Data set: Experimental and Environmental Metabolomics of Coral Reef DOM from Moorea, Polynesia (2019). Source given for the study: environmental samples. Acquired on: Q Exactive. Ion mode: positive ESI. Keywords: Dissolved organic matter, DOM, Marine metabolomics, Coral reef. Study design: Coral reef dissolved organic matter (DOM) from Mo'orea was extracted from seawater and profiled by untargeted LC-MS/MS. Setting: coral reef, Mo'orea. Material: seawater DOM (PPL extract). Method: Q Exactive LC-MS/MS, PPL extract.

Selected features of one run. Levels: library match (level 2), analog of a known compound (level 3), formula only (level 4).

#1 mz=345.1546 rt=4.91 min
strong (>30%): 155.070 [C8H11O3+] 345.154 [C16H25O8+ (precursor)] 173.081 [C8H13O4+] 217.107 [C10H17O5+]
medium (5-30%): 111.044 [C6H7O2+] 83.049 [C5H7O+] 291.196 127.076 [C7H11O2+] 101.060 [C5H9O2+] 129.055 [C6H9O3+]
Call: Composition C16H25O8+; not identified further.

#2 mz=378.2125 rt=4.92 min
strong (>30%): 215.128 [C11H19O4+] 161.081 [C7H13O4+] 143.070 [C7H11O3+] 111.044 [C6H7O2+] 201.112 [C10H17O4+] 129.055 [C6H9O3+]
medium (5-30%): 115.076 [C6H11O2+] 183.101 [C10H15O3+] 147.065 [C6H11O4+] 101.060 [C5H9O2+] 83.049 [C5H7O+] 89.060 [C4H9O2+] 361.186 [C17H29O8+ loss of NH3]
weak (<5%): 97.065 [C6H9O+]
Call: Ion C17H32NO8+, likely [M+NH4]+ of C17H28O8; structure open. Likely class: Carboxylic acids and derivatives.
Structure candidates for C17H28O8 [M+NH4]+, most likely first: 0.07 COC(=O)CCCCC(=O)OCCCCOC(=O)CCCCC(=O)O (in silico); 0.04 O=C(O)CCCCCC(=O)OCCCCOC(=O)CCCCC(=O)O (in silico); 0.89 not listed

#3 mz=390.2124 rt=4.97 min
strong (>30%): 173.081 [C8H13O4+] 373.186 [C18H29O8+ loss of NH3] 155.070 [C8H11O3+]
medium (5-30%): 111.044 [C6H7O2+] 129.055 [C6H9O3+] 101.060 [C5H9O2+] 227.128 [C12H19O4+]
weak (<5%): 83.049 [C5H7O+] 245.139 [C12H21O5+]
Call: Ion C18H32NO8+, likely [M+NH4]+ of C18H28O8; structure open. Likely class: Carboxylic acids and derivatives.
Structure candidates for C18H28O8 [M+NH4]+, most likely first: 0.11 O=C1CCCCC(=O)OCCOC(=O)CCCCC(=O)OCCCCO1 (in silico); 0.89 not listed

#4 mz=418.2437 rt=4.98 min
strong (>30%): 201.112 [C10H17O4+] 129.055 [C6H9O3+] 111.044 [C6H7O2+]
medium (5-30%): 147.065 [C6H11O4+] 401.217 [C20H33O8+ loss of NH3] 183.102 [C10H15O3+] 101.060 [C5H9O2+] 329.160 255.159 [C14H23O4+]
weak (<5%): 83.049 [C5H7O+]
Call: [M+NH4]+ of C20H32O8. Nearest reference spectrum (AA-BD)2 cylic, O=C1CCCCC(=O)OCCCCOC(=O)CCCCC(=O)OCCCCO1; the fit is partial, so an isomer is as likely.

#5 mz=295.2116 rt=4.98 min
strong (>30%): 117.091 [C6H13O2+] 103.075 [C5H11O2+]
medium (5-30%): 175.133 [C9H19O3+] 295.212 [C14H31O6+ (precursor)] 90.977 80.948 179.128 [C8H19O4+] 161.117 [C8H17O3+] 277.107 277.144 131.086 [C10H11+] 217.123 133.102 [C10H13+] 107.086 [C8H11+]
Call: Ion C14H31O6+, likely [M+H]+ of C14H30O6; structure open.

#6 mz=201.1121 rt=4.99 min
strong (>30%): 101.060 [C5H9O2+] 111.044 [C6H7O2+ loss of C4H10O2] 129.055 [C6H9O3+ loss of C4H8O]
medium (5-30%): 147.065 [C6H11O4+ loss of C4H6] 83.049 [C5H7O+] 137.060 [C8H9O2+ loss of C2H8O2] 109.065 [C7H9O+ loss of C3H8O3] 201.113 [C10H17O4+ (precursor)] 183.102 [C10H15O3+ loss of H2O]
weak (<5%): 81.070 [C6H9+]
Call: Composition C10H17O4+; not identified further. Possibly formed in the source.

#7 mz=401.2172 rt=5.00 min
strong (>30%): 201.112 [C10H17O4+] 129.055 [C6H9O3+] 111.044 [C6H7O2+] 147.065 [C6H11O4+] 101.060 [C5H9O2+] 183.102 [C10H15O3+]
medium (5-30%): 83.049 [C5H7O+] 255.159 [C14H23O4+]
weak (<5%): 401.218 [C20H33O8+ (precursor)] 329.160 [C16H25O7+ loss of C4H8O]
Call: Composition C20H33O8+; not identified further.

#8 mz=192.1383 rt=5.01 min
strong (>30%): 119.049 [C8H7O+ loss of C4H11N] 192.138 [C12H18NO+ (precursor)]
medium (5-30%): 128.019 100.076 [C5H10NO+ loss of C7H8]
Call: Composition C12H18NO+; not identified further.

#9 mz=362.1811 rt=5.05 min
strong (>30%): 345.155 [C16H25O8+ loss of NH3] 155.070 [C8H11O3+] 173.081 [C8H13O4+] 89.060 [C4H9O2+]
medium (5-30%): 217.107 [C10H17O5+] 133.086 [C6H13O3+] 111.044 [C6H7O2+] 80.055 102.068 83.049 [C5H7O+]
Call: Ion C16H28NO8+, likely [M+NH4]+ of C16H24O8; structure open. Likely class: Carboxylic acids and derivatives.
Structure candidates for C16H24O8 [M+NH4]+, most likely first: 0.43 1,4,11,14-tetraoxacycloicosane-5,10,15,20-tetrone, O=C1CCCCC(=O)OCCOC(=O)CCCCC(=O)OCCO1; 0.03 1,6,11,16-tetraoxacycloicosane-2,5,12,15-tetrone, O=C1CCC(=O)OCCCCOC(=O)CCC(=O)OCCCCO1; 0.54 not listed

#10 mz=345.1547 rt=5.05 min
strong (>30%): 155.071 [C8H11O3+] 173.081 [C8H13O4+] 345.155 [C16H25O8+ (precursor)] 217.107 [C10H17O5+]
medium (5-30%): 111.044 [C6H7O2+] 83.049 [C5H7O+] 291.196 129.055 [C6H9O3+]
weak (<5%): 113.060 [C6H9O2+] 123.080 [C8H11O+] 101.060 [C5H9O2+] 109.065 [C7H9O+]
Call: Composition C16H25O8+; not identified further.

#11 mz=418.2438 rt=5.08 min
strong (>30%): 201.112 [C10H17O4+] 129.055 [C6H9O3+] 111.044 [C6H7O2+]
medium (5-30%): 147.065 [C6H11O4+] 401.217 [C20H33O8+ loss of NH3] 183.102 [C10H15O3+] 101.060 [C5H9O2+] 329.160 255.159 [C14H23O4+]
weak (<5%): 83.049 [C5H7O+]
Call: Formula C20H32O8, ion [M+NH4]+. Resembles (AA-BD)2 cylic (O=C1CCCCC(=O)OCCCCOC(=O)CCCCC(=O)OCCCCO1) but not peak for peak; possibly an isomer.

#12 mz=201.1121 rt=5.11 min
strong (>30%): 101.060 [C5H9O2+] 111.044 [C6H7O2+ loss of C4H10O2] 129.055 [C6H9O3+ loss of C4H8O]
medium (5-30%): 147.065 [C6H11O4+ loss of C4H6] 83.049 [C5H7O+] 201.112 [C10H17O4+ (precursor)] 183.102 [C10H15O3+ loss of H2O] 128.143
Call: Composition C10H17O4+; not identified further.

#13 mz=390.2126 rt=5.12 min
strong (>30%): 173.081 [C8H13O4+] 373.186 [C18H29O8+ loss of NH3] 155.070 [C8H11O3+]
medium (5-30%): 111.044 [C6H7O2+] 129.055 [C6H9O3+] 227.128 [C12H19O4+] 101.060 [C5H9O2+]
weak (<5%): 83.049 [C5H7O+] 183.102 [C10H15O3+] 245.139 [C12H21O5+]
Call: Ion C18H32NO8+, likely [M+NH4]+ of C18H28O8; structure open.
Structure candidates for C18H28O8 [M+NH4]+, most likely first: 0.11 O=C1CCCCC(=O)OCCOC(=O)CCCCC(=O)OCCCCO1 (in silico); 0.89 not listed

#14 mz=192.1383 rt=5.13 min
strong (>30%): 119.049 [C8H7O+ loss of C4H11N] 192.138 [C12H18NO+ (precursor)]
medium (5-30%): 128.019 100.076 [C5H10NO+ loss of C7H8]
Call: Composition C12H18NO+; not identified further. Likely class: Benzene and substituted derivatives.

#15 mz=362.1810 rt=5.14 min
strong (>30%): 345.155 [C16H25O8+ loss of NH3] 155.070 [C8H11O3+] 173.081 [C8H13O4+]
medium (5-30%): 217.107 [C10H17O5+] 111.044 [C6H7O2+]
weak (<5%): 83.050 [C5H7O+]
Call: Ion C16H28NO8+, likely [M+NH4]+ of C16H24O8; structure open. Likely class: Carboxylic acids and derivatives.
Structure candidates for C16H24O8 [M+NH4]+, most likely first: 0.44 1,4,11,14-tetraoxacycloicosane-5,10,15,20-tetrone, O=C1CCCCC(=O)OCCOC(=O)CCCCC(=O)OCCO1; 0.03 1,6,11,16-tetraoxacycloicosane-2,5,12,15-tetrone, O=C1CCC(=O)OCCCCOC(=O)CCC(=O)OCCCCO1; 0.53 not listed

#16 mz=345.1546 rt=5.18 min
strong (>30%): 155.070 [C8H11O3+] 173.081 [C8H13O4+] 345.155 [C16H25O8+ (precursor)] 217.107 [C10H17O5+]
medium (5-30%): 111.044 [C6H7O2+] 83.049 [C5H7O+] 291.196 101.060 [C5H9O2+] 129.055 [C6H9O3+] 127.075 [C7H11O2+]
weak (<5%): 123.080 [C8H11O+]
Call: Composition C16H25O8+; not identified further.

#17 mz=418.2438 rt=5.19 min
strong (>30%): 201.112 [C10H17O4+] 129.055 [C6H9O3+] 111.044 [C6H7O2+]
medium (5-30%): 147.065 [C6H11O4+] 401.217 [C20H33O8+ loss of NH3] 183.102 [C10H15O3+] 101.060 [C5H9O2+] 329.160 255.159 [C14H23O4+]
weak (<5%): 83.049 [C5H7O+]
Call: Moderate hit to (AA-BD)2 cylic, O1CCCCOC(=O)CCCCC(=O)OCCCCOC(=O)CCCCC1=O; C20H32O8 as [M+NH4]+. The formula is firmer than the structure.

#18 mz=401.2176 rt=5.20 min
strong (>30%): 201.112 [C10H17O4+] 129.055 [C6H9O3+] 111.044 [C6H7O2+] 89.060 [C4H9O2+] 133.086 [C6H13O3+] 147.065 [C6H11O4+] 101.060 [C5H9O2+] 183.102 [C10H15O3+]
medium (5-30%): 177.112 [C8H17O4+] 83.049 [C5H7O+] 80.055 102.068 255.159 [C14H23O4+] 87.044 [C4H7O2+]
Call: Composition C20H33O8+; not identified further.

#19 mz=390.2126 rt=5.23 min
strong (>30%): 173.081 [C8H13O4+] 373.186 [C18H29O8+ loss of NH3] 155.070 [C8H11O3+]
medium (5-30%): 111.044 [C6H7O2+] 129.055 [C6H9O3+] 101.060 [C5H9O2+] 227.128 [C12H19O4+] 83.049 [C5H7O+]
weak (<5%): 245.138 [C12H21O5+] 147.065 [C6H11O4+]
Call: Ion C18H32NO8+, likely [M+NH4]+ of C18H28O8; structure open. Likely class: Carboxylic acids and derivatives.
Structure candidates for C18H28O8 [M+NH4]+, most likely first: 0.11 O=C1CCCCC(=O)OCCOC(=O)CCCCC(=O)OCCCCO1 (in silico); 0.89 not listed

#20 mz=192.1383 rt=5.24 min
strong (>30%): 119.049 [C8H7O+ loss of C4H11N] 192.138 [C12H18NO+ (precursor)]
medium (5-30%): 128.019 100.076 [C5H10NO+ loss of C7H8]
Call: Composition C12H18NO+; not identified further.

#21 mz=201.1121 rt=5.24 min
strong (>30%): 101.060 [C5H9O2+] 111.044 [C6H7O2+ loss of C4H10O2] 129.055 [C6H9O3+ loss of C4H8O]
medium (5-30%): 147.065 [C6H11O4+ loss of C4H6] 83.049 [C5H7O+] 123.081 [C8H11O+ loss of C2H6O3] 151.076 [C9H11O2+ loss of CH6O2] 137.060 [C8H9O2+ loss of C2H8O2] 183.102 [C10H15O3+ loss of H2O] 109.065 [C7H9O+ loss of C3H8O3] 201.112 [C10H17O4+ (precursor)] 141.091 [C8H13O2+ loss of C2H4O2]
weak (<5%): 128.144
Call: Composition C10H17O4+; not identified further. Possibly formed in the source. Possibly an in-source product of 17.

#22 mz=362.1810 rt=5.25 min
strong (>30%): 345.155 [C16H25O8+ loss of NH3] 155.070 [C8H11O3+] 173.081 [C8H13O4+]
medium (5-30%): 217.107 [C10H17O5+] 111.044 [C6H7O2+]
Call: Ion C16H28NO8+, likely [M+NH4]+ of C16H24O8; structure open. Likely class: Carboxylic acids and derivatives.
Structure candidates for C16H24O8 [M+NH4]+, most likely first: 0.44 1,4,11,14-tetraoxacycloicosane-5,10,15,20-tetrone, O=C1CCCCC(=O)OCCOC(=O)CCCCC(=O)OCCO1; 0.03 1,6,11,16-tetraoxacycloicosane-2,5,12,15-tetrone, O=C1CCC(=O)OCCCCOC(=O)CCC(=O)OCCCCO1; 0.53 not listed

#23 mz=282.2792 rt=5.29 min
strong (>30%): 282.279 [C18H36NO+ (precursor)] 97.101 [C7H13+] 247.242 [C18H31+ loss of H2O + NH3] 83.086 [C6H11+] 265.253 [C18H33O+ loss of NH3] 95.086 [C7H11+]
medium (5-30%): 121.101 [C9H13+] 81.070 [C6H9+] 135.117 [C10H15+] 109.102 [C8H13+] 149.133 [C11H17+] 114.092 [C6H12NO+] 111.117 [C8H15+] 97.065 [C6H9O+]
Call: [M+H]+ of C18H35NO. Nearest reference: FA 18:1 amide; the fit is partial. Belongs to fatty acid amide.

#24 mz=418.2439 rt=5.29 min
strong (>30%): 201.112 [C10H17O4+] 129.055 [C6H9O3+] 111.044 [C6H7O2+]
medium (5-30%): 147.065 [C6H11O4+] 401.217 [C20H33O8+ loss of NH3] 183.102 [C10H15O3+] 101.060 [C5H9O2+] 329.160 255.159 [C14H23O4+]
weak (<5%): 83.049 [C5H7O+]
Call: Tentative: (AA-BD)2 cylic (C20H32O8, [M+NH4]+), O=C1CCCCC(=O)OCCCCOC(=O)CCCCC(=O)OCCCCO1, or a close isomer.

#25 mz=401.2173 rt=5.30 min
strong (>30%): 201.112 [C10H17O4+] 129.055 [C6H9O3+] 111.044 [C6H7O2+] 147.065 [C6H11O4+] 101.060 [C5H9O2+] 183.102 [C10H15O3+]
medium (5-30%): 83.049 [C5H7O+] 255.159 [C14H23O4+] 401.217 [C20H33O8+ (precursor)]
Call: Composition C20H33O8+; not identified further. Likely class: Carboxylic acids and derivatives.

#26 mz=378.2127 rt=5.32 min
strong (>30%): 215.128 [C11H19O4+] 143.070 [C7H11O3+] 111.044 [C6H7O2+] 161.081 [C7H13O4+] 129.055 [C6H9O3+] 201.112 [C10H17O4+]
medium (5-30%): 115.076 [C6H11O2+] 183.102 [C10H15O3+] 147.065 [C6H11O4+] 101.060 [C5H9O2+] 89.060 [C4H9O2+] 83.049 [C5H7O+] 97.065 [C6H9O+] 361.183
Call: Ion C17H32NO8+, likely [M+NH4]+ of C17H28O8; structure open.
Structure candidates for C17H28O8 [M+NH4]+, most likely first: 0.07 COC(=O)CCCCC(=O)OCCCCOC(=O)CCCCC(=O)O (in silico); 0.04 O=C(O)CCCCCC(=O)OCCCCOC(=O)CCCCC(=O)O (in silico); 0.89 not listed

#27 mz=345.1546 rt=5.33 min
strong (>30%): 155.070 [C8H11O3+] 173.081 [C8H13O4+] 345.155 [C16H25O8+ (precursor)] 217.107 [C10H17O5+]
medium (5-30%): 111.044 [C6H7O2+] 83.049 [C5H7O+] 129.055 [C6H9O3+] 291.195 127.075 [C7H11O2+]
weak (<5%): 101.060 [C5H9O2+] 109.065 [C7H9O+]
Call: Composition C16H25O8+; not identified further.

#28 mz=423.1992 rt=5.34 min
strong (>30%): 423.199 [C20H32NaO8+ (precursor)]
medium (5-30%): 89.060 [C4H9O2+] 133.086 [C6H13O3+] 177.112 [C8H17O4+]
weak (<5%): 102.068 87.044 [C4H7O2+] 80.055 199.125 124.081 155.099 221.138 [C10H21O5+] 146.094
Call: Composition C20H32NaO8+; not identified further. This ion alone may not settle the call.

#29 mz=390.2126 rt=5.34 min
strong (>30%): 173.081 [C8H13O4+] 373.186 [C18H29O8+ loss of NH3] 155.070 [C8H11O3+]
medium (5-30%): 111.044 [C6H7O2+] 129.055 [C6H9O3+] 245.139 [C12H21O5+] 227.128 [C12H19O4+] 101.060 [C5H9O2+] 83.049 [C5H7O+]
Call: Ion C18H32NO8+, likely [M+NH4]+ of C18H28O8; structure open. Likely class: Carboxylic acids and derivatives.
Structure candidates for C18H28O8 [M+NH4]+, most likely first: 0.11 O=C1CCCCC(=O)OCCOC(=O)CCCCC(=O)OCCCCO1 (in silico); 0.89 not listed

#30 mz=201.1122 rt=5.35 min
strong (>30%): 101.060 [C5H9O2+] 111.044 [C6H7O2+ loss of C4H10O2] 129.055 [C6H9O3+ loss of C4H8O]
medium (5-30%): 147.065 [C6H11O4+ loss of C4H6] 83.049 [C5H7O+] 201.112 [C10H17O4+ (precursor)] 183.102 [C10H15O3+ loss of H2O]
weak (<5%): 128.143 131.974 123.081 [C8H11O+ loss of C2H6O3]
Call: Composition C10H17O4+; not identified further. Possibly formed in the source.

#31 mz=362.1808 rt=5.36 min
strong (>30%): 345.155 [C16H25O8+ loss of NH3] 155.070 [C8H11O3+] 173.081 [C8H13O4+]
medium (5-30%): 217.107 [C10H17O5+] 111.044 [C6H7O2+]
Call: Ion C16H28NO8+, likely [M+NH4]+ of C16H24O8; structure open. Likely class: Carboxylic acids and derivatives.
Structure candidates for C16H24O8 [M+NH4]+, most likely first: 0.44 1,4,11,14-tetraoxacycloicosane-5,10,15,20-tetrone, O=C1CCCCC(=O)OCCOC(=O)CCCCC(=O)OCCO1; 0.03 1,6,11,16-tetraoxacycloicosane-2,5,12,15-tetrone, O=C1CCC(=O)OCCCCOC(=O)CCC(=O)OCCCCO1; 0.53 not listed

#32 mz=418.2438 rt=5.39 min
strong (>30%): 201.112 [C10H17O4+] 129.055 [C6H9O3+] 111.044 [C6H7O2+]
medium (5-30%): 147.065 [C6H11O4+] 401.217 [C20H33O8+ loss of NH3] 183.102 [C10H15O3+] 101.060 [C5H9O2+] 329.160 255.159 [C14H23O4+]
weak (<5%): 83.049 [C5H7O+]
Call: Level 3: C20H32O8 | [M+NH4]+ | (AA-BD)2 cylic or isomer | O=C1CCCCC(=O)OCCCCOC(=O)CCCCC(=O)OCCCCO1

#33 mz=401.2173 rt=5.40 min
strong (>30%): 201.112 [C10H17O4+] 111.044 [C6H7O2+] 129.055 [C6H9O3+] 147.065 [C6H11O4+] 101.060 [C5H9O2+] 183.102 [C10H15O3+]
medium (5-30%): 83.049 [C5H7O+] 255.159 [C14H23O4+]
weak (<5%): 401.218 [C20H33O8+ (precursor)] 329.160 [C16H25O7+ loss of C4H8O]
Call: Composition C20H33O8+; not identified further. Likely class: Carboxylic acids and derivatives.
